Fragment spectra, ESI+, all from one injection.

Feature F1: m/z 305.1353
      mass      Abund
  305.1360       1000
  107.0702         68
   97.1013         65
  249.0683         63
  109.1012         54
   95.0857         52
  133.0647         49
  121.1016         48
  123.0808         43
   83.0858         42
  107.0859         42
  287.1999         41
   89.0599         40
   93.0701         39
Ion formula C15H22NaO5+; adduct and structure open. Another ion of the same compound would help confirm this. It comes off at 9.6 min.
Annotated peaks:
83.0858: C6H11+
89.0599: C4H9O2+
93.0701: C7H9+
95.0857: C7H11+
97.1013: C7H13+
107.0702: C4H11O3+
107.0859: C8H11+
109.1012: C8H13+
121.1016: C9H13+
123.0808: C8H11O+
133.0647: C9H9O+
305.1360: precursor

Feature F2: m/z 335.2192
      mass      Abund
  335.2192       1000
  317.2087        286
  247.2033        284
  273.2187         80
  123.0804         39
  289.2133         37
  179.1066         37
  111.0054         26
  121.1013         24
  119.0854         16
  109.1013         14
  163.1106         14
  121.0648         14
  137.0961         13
Ion C18H32NaO4+, likely [M+Na]+ of C18H32O4; structure open. It comes off at 9.6 min.
Annotated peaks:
109.1013: C8H13+
111.0054: C3H4NaO3+
119.0854: C9H11+
121.0648: C8H9O+
121.1013: C9H13+
123.0804: C8H11O+
137.0961: C9H13O+
179.1066: C11H15O2+
247.2033: C15H28NaO+ loss of C3H4O3
273.2187: C17H30NaO+ loss of CH2O3
289.2133: C17H30NaO2+ loss of CH2O2
317.2087: C18H30NaO3+ loss of H2O
335.2192: precursor

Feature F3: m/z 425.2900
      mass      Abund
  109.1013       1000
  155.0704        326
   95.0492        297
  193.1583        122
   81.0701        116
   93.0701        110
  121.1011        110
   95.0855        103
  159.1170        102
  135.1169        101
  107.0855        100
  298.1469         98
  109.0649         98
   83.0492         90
Ion C24H41O6+, likely [M+H]+ of C24H40O6; structure open. It comes off at 9.7 min.
Annotated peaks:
81.0701: C6H9+
83.0492: C5H7O+
93.0701: C7H9+
95.0492: C6H7O+
95.0855: C7H11+
107.0855: C8H11+
109.0649: C7H9O+
109.1013: C8H13+
121.1011: C9H13+
135.1169: C10H15+
155.0704: C8H11O3+
159.1170: C12H15+
193.1583: C13H21O+

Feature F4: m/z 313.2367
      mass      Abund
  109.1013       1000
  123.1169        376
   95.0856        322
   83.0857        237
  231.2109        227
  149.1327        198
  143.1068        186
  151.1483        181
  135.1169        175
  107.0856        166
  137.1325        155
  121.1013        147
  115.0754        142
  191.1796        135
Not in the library, but it fragments like Nephrosteranic acid (CCCCCCCCCCCC1OC(=O)C(C)C1C(=O)O) offset by +14.0157 = +CH2. 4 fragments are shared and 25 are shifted. Formula C18H32O4, [M+H]+. The scaffold is a hypothesis. It comes off at 9.7 min.
Annotated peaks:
83.0857: C6H11+
95.0856: C7H11+
107.0856: C8H11+
109.1013: C8H13+
121.1013: C9H13+
123.1169: C9H15+
135.1169: C10H15+
137.1325: C10H17+
149.1327: C11H17+
151.1483: C11H19+
191.1796: C14H23+
231.2109: C17H27+ loss of CH6O4

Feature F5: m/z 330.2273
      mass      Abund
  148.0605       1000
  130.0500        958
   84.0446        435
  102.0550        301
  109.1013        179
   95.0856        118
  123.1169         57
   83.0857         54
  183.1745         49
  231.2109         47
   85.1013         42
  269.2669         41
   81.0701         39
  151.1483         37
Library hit: glutamate dodecanoic acid; C17H31NO5; [M+H]+; CCCCCCCCCCCC(=O)NC(CCC(=O)O)C(=O)O. The spectrum does not place double bonds or branches. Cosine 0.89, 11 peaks. It comes off at 9.7 min.
Annotated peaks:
81.0701: C6H9+
83.0857: C6H11+
84.0446: C4H6NO+
85.1013: C6H13+
95.0856: C7H11+
102.0550: C4H8NO2+
109.1013: C8H13+
123.1169: C9H15+
130.0500: C5H8NO3+
148.0605: C5H10NO4+
183.1745: C12H23O+

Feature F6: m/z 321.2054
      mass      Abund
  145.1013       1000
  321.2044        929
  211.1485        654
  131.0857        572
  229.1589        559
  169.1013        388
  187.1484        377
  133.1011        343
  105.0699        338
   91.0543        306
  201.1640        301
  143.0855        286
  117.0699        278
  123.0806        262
Ion formula C19H29O4+; adduct and structure open. It comes off at 9.7 min.
Annotated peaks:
91.0543: C7H7+
105.0699: C8H9+
117.0699: C9H9+
123.0806: C8H11O+
131.0857: C10H11+
133.1011: C10H13+
143.0855: C11H11+
145.1013: C11H13+
169.1013: C13H13+
187.1484: C14H19+
201.1640: C15H21+
211.1485: C16H19+
229.1589: C16H21O+ loss of C3H8O3
321.2044: precursor

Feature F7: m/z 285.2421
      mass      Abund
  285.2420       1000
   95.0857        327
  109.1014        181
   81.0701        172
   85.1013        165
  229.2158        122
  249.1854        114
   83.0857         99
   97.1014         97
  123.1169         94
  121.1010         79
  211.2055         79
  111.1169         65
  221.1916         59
Ion formula C17H33O3+; adduct and structure open. Possibly formed in the source. It comes off at 9.7 min.
Annotated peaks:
81.0701: C6H9+
83.0857: C6H11+
85.1013: C6H13+
95.0857: C7H11+
97.1014: C7H13+
109.1014: C8H13+
111.1169: C8H15+
121.1010: C9H13+
123.1169: C9H15+
211.2055: C14H27O+ loss of C3H6O2
229.2158: C14H29O2+ loss of C3H4O
285.2420: precursor

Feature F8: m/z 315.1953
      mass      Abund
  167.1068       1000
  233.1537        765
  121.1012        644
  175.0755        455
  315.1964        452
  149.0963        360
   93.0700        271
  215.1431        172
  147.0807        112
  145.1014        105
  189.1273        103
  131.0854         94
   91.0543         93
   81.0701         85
Ion formula C20H27O3+; adduct and structure open. It comes off at 9.8 min.
Annotated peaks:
81.0701: C6H9+
91.0543: C7H7+
93.0700: C7H9+
121.1012: C9H13+
131.0854: C10H11+
145.1014: C11H13+
147.0807: C10H11O+
149.0963: C10H13O+
167.1068: C10H15O2+
175.0755: C11H11O2+
189.1273: C13H17O+
215.1431: C15H19O+
233.1537: C15H21O2+ loss of C5H6O
315.1964: precursor

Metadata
Organism: Pseudo-nitzschia galaxiae
Mass spectrometer: Q-Exactive
Study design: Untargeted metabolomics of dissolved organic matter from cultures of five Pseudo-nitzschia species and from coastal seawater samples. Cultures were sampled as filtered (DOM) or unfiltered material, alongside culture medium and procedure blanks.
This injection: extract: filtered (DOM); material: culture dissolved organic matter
Project: Pseudonitzschia Metabolomes
Keywords: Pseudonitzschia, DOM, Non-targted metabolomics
